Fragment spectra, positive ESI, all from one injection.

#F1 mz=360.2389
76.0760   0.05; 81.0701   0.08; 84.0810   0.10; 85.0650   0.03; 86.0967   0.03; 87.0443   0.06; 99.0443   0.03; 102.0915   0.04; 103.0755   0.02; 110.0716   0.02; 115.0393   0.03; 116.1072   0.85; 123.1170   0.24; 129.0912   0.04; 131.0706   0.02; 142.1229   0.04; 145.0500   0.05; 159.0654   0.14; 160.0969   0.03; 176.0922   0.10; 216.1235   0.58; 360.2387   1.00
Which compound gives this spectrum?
Ion C18H34NO6+, likely [M+H]+ of C18H33NO6; structure open. Estimated probability 0.92. It comes off at 1.6 min.

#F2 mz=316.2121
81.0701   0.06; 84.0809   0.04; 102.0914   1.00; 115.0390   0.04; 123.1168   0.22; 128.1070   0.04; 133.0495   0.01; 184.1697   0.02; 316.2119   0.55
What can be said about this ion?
Ion C16H30NO5+, likely [M+H]+ of C16H29NO5; structure open. Class: Fatty Acyls. Estimated probability 0.91. It comes off at 1.6 min.
Chance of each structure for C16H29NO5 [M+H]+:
  COC(=O)CCC(=O)OCCN1C(C)(C)CC(O)CC1(C)C: 0.11
  CC1(C)CC(OC(=O)CCCC(=O)O)CC(C)(C)N1CCO (in silico): 0.03
  COC(=O)CCC(=O)OC1CC(C)(C)N(CCO)C(C)(C)C1 (in silico): 0.03
  none of these: 0.83

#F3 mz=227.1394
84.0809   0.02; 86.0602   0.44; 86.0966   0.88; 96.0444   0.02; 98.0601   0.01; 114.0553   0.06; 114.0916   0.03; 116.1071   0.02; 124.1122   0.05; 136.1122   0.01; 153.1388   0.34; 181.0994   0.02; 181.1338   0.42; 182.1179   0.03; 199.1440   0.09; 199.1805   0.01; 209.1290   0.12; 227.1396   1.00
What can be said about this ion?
Ion C11H19N2O3+, likely [M+H]+ of C11H18N2O3; structure open. Class: Carboxylic acids and derivatives. Estimated probability 0.98. It comes off at 1.7 min.
Chance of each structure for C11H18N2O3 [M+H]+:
  CC(C)CC1NC(=O)C2C(O)CCN2C1=O: 0.27
  cyclo(L-Leu-L-4-Hyp), CC(C)CC1NC(=O)C2CC(O)CN2C1=O: 0.12
  cyclo(2-Hydroxy-Pro-Leu), CC(C)CC1NC(=O)C2(O)CCCN2C1=O: 0.09
  CCC(C)C1NC(=O)C2C(O)CCN2C1=O: 0.06
  CC(C)CC1N=C(O)C2CCC(O)N2C1=O: 0.06
  none of these: 0.40

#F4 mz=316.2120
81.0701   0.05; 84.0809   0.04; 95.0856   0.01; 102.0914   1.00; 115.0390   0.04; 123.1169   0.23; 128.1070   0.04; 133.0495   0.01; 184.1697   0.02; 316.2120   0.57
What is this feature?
Ion C16H30NO5+, likely [M+H]+ of C16H29NO5; structure open. Class: Fatty Acyls. Estimated probability 0.91. It comes off at 1.7 min.
Chance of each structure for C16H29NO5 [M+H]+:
  COC(=O)CCC(=O)OCCN1C(C)(C)CC(O)CC1(C)C: 0.11
  CC1(C)CC(OC(=O)CCCC(=O)O)CC(C)(C)N1CCO (in silico): 0.03
  COC(=O)CCC(=O)OC1CC(C)(C)N(CCO)C(C)(C)C1 (in silico): 0.03
  none of these: 0.83

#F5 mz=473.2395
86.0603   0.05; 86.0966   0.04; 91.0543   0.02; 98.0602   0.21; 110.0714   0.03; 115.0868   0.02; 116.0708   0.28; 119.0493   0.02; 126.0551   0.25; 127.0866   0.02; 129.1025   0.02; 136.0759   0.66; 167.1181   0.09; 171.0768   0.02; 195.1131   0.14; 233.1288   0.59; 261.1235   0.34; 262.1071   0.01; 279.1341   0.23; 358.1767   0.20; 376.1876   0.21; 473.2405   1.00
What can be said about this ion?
Ion C24H33N4O6+, likely [M+H]+ of C24H32N4O6; structure open. Class: Polypeptides. Estimated probability 0.99. It comes off at 1.7 min.
Chance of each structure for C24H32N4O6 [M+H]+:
  O=C(O)C1CCCN1C(=O)C(Cc1ccc(O)cc1)NC(=O)C1CCCN1C(=O)C1CCCN1 (in silico): 0.23
  none of these: 0.77

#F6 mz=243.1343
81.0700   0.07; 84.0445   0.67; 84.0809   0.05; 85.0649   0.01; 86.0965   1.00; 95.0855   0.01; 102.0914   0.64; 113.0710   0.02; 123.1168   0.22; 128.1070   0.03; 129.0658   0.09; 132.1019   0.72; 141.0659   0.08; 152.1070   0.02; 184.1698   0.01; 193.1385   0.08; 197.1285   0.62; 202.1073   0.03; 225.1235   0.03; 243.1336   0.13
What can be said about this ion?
Ion formula C11H19N2O4+; adduct and structure open. Class: Carboxylic acids and derivatives. Estimated probability 1.00. It comes off at 1.8 min.

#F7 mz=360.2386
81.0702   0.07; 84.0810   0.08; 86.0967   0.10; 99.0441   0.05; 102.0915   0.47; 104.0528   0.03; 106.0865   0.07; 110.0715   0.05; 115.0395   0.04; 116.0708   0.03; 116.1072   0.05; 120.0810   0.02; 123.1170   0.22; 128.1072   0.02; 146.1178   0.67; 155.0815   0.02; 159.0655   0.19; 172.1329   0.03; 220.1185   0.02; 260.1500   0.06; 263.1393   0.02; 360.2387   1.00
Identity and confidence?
Ion C18H34NO6+, likely [M+H]+ of C18H33NO6; structure open. Estimated probability 0.98. It comes off at 2.0 min.
Chance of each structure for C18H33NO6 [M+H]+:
  COC(=O)CCC(=O)OC1CC(C)(C)N(OCC(C)(C)O)C(C)(C)C1: 0.04
  CC(C)(O)CON1C(C)(C)CC(OC(=O)CCCC(=O)O)CC1(C)C: 0.03
  CC1(C)CC(O)CC(C)(C)N1CCOCCOC(=O)CCCC(=O)O (in silico): 0.03
  none of these: 0.90

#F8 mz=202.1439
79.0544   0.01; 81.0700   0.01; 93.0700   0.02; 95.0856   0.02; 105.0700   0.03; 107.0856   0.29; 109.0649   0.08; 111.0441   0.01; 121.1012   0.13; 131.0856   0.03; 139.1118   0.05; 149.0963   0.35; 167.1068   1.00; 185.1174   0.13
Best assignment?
Ion C10H20NO3+, likely [M+NH4]+ of C10H16O3; structure open. Class: Lactones. Estimated probability 0.99. It comes off at 2.2 min.
Chance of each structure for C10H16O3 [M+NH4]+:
  CC(=O)CCCCC1CCC(=O)O1 (in silico): 0.17
  CC(=O)CCC1CC(=O)OC1(C)C: 0.03
  6,6-dimethyl-5-(2-oxopropyl)oxan-2-one, CC(=O)CC1CCC(=O)OC1(C)C: 0.03
  none of these: 0.77

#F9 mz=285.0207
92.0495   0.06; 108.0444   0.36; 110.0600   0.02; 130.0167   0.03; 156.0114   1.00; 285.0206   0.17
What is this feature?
Sulfachloropyridazine, C10H9ClN4O2S, [M+H]+, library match (level 2). SMILES Nc1ccc(S(=O)(=O)Nc2ccc(Cl)nn2)cc1. Belongs to Benzenoids / Benzene and substituted derivatives. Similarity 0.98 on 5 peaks. It comes off at 2.2 min.

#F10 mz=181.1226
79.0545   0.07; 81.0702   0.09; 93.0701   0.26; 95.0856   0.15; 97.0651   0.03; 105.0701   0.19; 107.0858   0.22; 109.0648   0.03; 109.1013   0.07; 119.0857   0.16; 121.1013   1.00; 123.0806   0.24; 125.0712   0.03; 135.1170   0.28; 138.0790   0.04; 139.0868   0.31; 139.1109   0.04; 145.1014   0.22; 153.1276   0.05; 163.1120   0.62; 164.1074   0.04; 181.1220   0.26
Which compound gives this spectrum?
Ion formula C11H17O2+; adduct and structure open. Class: Benzofurans. Possibly formed in the source. Estimated probability 1.00. It comes off at 2.6 min.

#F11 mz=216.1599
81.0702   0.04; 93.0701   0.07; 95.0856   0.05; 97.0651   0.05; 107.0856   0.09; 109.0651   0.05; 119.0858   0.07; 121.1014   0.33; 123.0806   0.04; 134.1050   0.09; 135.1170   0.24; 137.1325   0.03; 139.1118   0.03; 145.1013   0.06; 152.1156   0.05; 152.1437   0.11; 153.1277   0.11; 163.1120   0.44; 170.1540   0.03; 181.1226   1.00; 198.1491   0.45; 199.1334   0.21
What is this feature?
Ion formula C11H22NO3+; adduct and structure open. Estimated probability 1.00. It comes off at 2.8 min.

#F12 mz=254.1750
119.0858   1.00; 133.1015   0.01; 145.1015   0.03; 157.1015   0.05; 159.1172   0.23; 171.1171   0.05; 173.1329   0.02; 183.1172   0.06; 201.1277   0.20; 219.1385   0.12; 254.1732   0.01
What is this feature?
Ion C14H24NO3+, likely [M+NH4]+ of C14H20O3; structure open. Estimated probability 0.96. It comes off at 3.0 min.

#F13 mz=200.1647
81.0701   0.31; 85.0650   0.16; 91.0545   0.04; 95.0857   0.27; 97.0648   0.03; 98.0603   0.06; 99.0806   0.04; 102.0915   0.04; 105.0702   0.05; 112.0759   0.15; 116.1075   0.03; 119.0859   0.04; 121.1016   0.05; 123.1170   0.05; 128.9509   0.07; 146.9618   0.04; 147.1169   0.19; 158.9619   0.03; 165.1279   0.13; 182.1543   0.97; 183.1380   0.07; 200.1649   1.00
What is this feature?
Ion formula C11H22NO2+; adduct and structure open. Estimated probability 0.99. It comes off at 3.1 min.

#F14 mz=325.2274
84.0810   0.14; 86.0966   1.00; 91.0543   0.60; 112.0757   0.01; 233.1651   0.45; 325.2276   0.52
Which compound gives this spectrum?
Putatively Denatonium (C21H29N2O, [M]+): CC[N+](CC)(CC(=O)Nc1c(C)cccc1C)Cc1ccccc1 No standard was run, so an isomer is possible. (Organic acids and derivatives / Carboxylic acids and derivatives). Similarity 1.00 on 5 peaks. It comes off at 3.1 min.

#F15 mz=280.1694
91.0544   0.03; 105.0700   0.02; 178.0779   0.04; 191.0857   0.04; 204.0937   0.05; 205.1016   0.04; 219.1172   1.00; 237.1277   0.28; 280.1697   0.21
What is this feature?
Ion formula C19H22NO+; adduct and structure open. Estimated probability 0.99. It comes off at 3.2 min.

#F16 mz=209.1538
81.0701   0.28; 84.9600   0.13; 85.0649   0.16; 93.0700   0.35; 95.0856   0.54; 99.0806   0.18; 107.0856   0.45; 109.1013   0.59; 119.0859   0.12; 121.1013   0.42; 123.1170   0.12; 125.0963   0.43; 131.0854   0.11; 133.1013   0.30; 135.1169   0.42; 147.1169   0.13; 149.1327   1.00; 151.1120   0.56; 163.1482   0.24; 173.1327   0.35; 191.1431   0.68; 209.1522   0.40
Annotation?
Ion formula C13H21O2+; adduct and structure open. Estimated probability 1.00. It comes off at 3.3 min.

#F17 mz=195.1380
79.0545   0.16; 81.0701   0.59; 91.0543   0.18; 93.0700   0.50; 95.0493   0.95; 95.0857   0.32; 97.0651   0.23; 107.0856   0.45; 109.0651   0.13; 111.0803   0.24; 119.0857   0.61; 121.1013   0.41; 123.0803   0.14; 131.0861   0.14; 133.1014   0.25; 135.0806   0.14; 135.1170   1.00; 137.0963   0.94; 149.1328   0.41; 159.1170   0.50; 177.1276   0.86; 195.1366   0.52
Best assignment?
Ion formula C12H19O2+; adduct and structure open. Estimated probability 1.00. It comes off at 3.3 min.

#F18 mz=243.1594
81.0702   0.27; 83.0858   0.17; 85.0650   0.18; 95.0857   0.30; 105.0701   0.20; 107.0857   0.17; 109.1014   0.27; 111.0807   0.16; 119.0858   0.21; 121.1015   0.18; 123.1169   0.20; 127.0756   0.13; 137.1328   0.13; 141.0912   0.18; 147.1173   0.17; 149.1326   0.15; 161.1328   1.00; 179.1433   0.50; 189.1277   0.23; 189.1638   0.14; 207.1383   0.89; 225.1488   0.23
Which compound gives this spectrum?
Level 3: related to the [M+H]+ ion of Dodecanedioic acid, O=C(O)CCCCCCCCCCC(=O)O, with +C (+12.0000 Da). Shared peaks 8, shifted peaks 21. Likely C13H22O4, observed as [M+H]+. The formula is firmer than the structure. It comes off at 3.3 min.

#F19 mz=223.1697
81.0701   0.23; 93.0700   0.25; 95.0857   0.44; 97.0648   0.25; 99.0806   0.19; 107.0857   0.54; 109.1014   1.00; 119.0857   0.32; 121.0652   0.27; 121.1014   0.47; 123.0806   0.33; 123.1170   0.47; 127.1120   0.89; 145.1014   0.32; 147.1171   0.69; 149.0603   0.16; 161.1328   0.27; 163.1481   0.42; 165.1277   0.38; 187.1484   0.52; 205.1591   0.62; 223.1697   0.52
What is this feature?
Ion C14H23O2+, likely [M+H]+ of C14H22O2; structure open. Estimated probability 0.76. It comes off at 3.5 min.

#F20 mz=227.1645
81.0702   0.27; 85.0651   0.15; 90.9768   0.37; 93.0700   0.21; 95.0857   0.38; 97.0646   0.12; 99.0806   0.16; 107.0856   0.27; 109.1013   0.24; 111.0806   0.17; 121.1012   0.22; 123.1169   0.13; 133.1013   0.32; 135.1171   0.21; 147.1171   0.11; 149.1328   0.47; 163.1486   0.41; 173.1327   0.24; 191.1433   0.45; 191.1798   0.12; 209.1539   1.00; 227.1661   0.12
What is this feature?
Ion formula C13H23O3+; adduct and structure open. Estimated probability 1.00. It comes off at 3.5 min.

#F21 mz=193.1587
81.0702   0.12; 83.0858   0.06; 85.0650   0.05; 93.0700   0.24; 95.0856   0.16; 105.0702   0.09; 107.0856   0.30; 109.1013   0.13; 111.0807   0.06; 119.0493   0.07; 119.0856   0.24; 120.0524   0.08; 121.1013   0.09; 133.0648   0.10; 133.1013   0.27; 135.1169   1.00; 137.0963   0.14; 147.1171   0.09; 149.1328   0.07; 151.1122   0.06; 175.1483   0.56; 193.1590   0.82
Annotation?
Ion formula C13H21O+; adduct and structure open. Estimated probability 1.00. It comes off at 3.6 min.

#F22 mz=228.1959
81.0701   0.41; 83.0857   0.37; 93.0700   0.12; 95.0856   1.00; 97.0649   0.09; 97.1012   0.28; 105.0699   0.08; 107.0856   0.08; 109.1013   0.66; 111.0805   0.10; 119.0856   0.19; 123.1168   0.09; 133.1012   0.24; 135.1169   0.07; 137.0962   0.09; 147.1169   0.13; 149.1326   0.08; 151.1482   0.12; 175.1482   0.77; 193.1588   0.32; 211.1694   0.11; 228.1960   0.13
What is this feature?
Ion formula C13H26NO2+; adduct and structure open. Class: Fatty Acyls. Estimated probability 1.00. It comes off at 3.7 min.

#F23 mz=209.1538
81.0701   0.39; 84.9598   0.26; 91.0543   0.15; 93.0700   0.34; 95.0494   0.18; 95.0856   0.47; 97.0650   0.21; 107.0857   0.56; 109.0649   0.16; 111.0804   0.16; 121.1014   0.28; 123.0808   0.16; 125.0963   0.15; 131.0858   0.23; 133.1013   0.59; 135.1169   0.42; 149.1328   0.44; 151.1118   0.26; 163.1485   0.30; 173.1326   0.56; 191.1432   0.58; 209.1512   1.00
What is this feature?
Ion formula C13H21O2+; adduct and structure open. Estimated probability 1.00. It comes off at 3.7 min.

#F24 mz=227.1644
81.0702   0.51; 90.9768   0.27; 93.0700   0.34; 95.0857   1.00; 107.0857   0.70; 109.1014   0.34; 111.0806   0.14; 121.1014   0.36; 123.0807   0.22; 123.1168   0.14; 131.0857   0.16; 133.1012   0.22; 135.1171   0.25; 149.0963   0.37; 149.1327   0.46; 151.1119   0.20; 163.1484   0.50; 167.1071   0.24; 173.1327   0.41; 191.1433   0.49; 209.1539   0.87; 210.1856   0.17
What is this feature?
Ion formula C13H23O3+; adduct and structure open. Estimated probability 1.00. It comes off at 3.7 min.

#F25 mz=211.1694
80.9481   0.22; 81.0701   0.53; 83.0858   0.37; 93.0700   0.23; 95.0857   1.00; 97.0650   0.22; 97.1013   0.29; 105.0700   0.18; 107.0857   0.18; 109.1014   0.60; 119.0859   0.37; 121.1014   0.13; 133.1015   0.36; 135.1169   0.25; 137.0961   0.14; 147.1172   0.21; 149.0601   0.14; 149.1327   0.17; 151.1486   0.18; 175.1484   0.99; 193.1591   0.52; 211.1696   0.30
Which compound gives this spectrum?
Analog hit: 3-hydroxylauric acid | CCCCCCCCCC(O)CC(=O)O | [M+H-H2O]+ | delta +12.0000 | +C. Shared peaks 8, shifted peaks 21. That gives C13H23O2+. The formula is firmer than the structure. It comes off at 3.8 min.

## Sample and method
Organism: Homo sapiens
Acquired on: Q Exactive
Sample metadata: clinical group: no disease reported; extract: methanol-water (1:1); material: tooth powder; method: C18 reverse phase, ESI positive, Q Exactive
Data set: phase2 1000 teeth
MassIVE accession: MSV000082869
